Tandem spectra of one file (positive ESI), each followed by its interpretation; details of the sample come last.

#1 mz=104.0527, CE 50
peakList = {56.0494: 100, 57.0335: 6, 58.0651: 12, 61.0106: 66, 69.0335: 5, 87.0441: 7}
Composition C4H10NS+; not identified further. Possibly formed in the source. (p = 1.00). Retention 18.4 min.
Peaks: m/z 56.0494 C3H6N+ (CH4S lost) | m/z 58.0651 C3H8N+ (CH2S lost) | m/z 61.0106 C2H5S+ (C2H5N lost)

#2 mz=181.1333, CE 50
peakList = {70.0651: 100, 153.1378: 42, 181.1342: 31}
Composition C10H17N2O+; not identified further. (p = 0.99). Retention 18.5 min.
Peaks: m/z 70.0651 C4H8N+ (C6H9NO lost) | m/z 153.1378 C9H17N2+ (CO lost) | m/z 181.1342 precursor

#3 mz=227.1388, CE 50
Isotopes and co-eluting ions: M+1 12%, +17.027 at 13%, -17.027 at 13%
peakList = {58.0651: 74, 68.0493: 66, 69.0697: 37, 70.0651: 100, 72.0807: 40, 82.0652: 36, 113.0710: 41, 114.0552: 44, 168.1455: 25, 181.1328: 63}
Ion C11H19N2O3+, likely [M+H]+ of C11H18N2O3; structure open. (p = 0.91). Retention 18.4 min.
Possible structures for C11H18N2O3 [M+H]+ (probability): cyclo(L-Leu-L-4-Hyp), CC(C)CC1NC(=O)C2CC(O)CN2C1=O (12%) | CC(C)CC1NC(=O)C2C(O)CCN2C1=O (10%) | CCC(C)C1NC(=O)C2C(O)CCN2C1=O (7%) | CCC(C)C1NC(=O)C2CCC(O)N2C1=O (4%) | Staphyloamide A, CCC(C)C1NC(=O)C2(O)CCCN2C1=O (4%) | something else (63%)
Peaks: m/z 58.0651 C3H8N+ (C8H11NO3 lost) | m/z 68.0493 C4H6N+ (C7H13NO3 lost) | m/z 69.0697 C5H9+ (C6H10N2O3 lost) | m/z 70.0651 C4H8N+ (C7H11NO3 lost) | m/z 72.0807 C4H10N+ (C7H9NO3 lost) | m/z 82.0652 C5H8N+ (C6H11NO3 lost) | m/z 113.0710 C5H9N2O+ (C6H10O2 lost) | m/z 114.0552 C5H8NO2+ (C6H11NO lost) | m/z 181.1328 C10H17N2O+ (CH2O2 lost)

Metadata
Organism or sample type: Escherichia coli
Mass spectrometer: Thermo Orbitrap Exploris 240
Strain: clinical isolate
Time: 0 h
Dose: 4x MIC
Material: culture supernatant
Title: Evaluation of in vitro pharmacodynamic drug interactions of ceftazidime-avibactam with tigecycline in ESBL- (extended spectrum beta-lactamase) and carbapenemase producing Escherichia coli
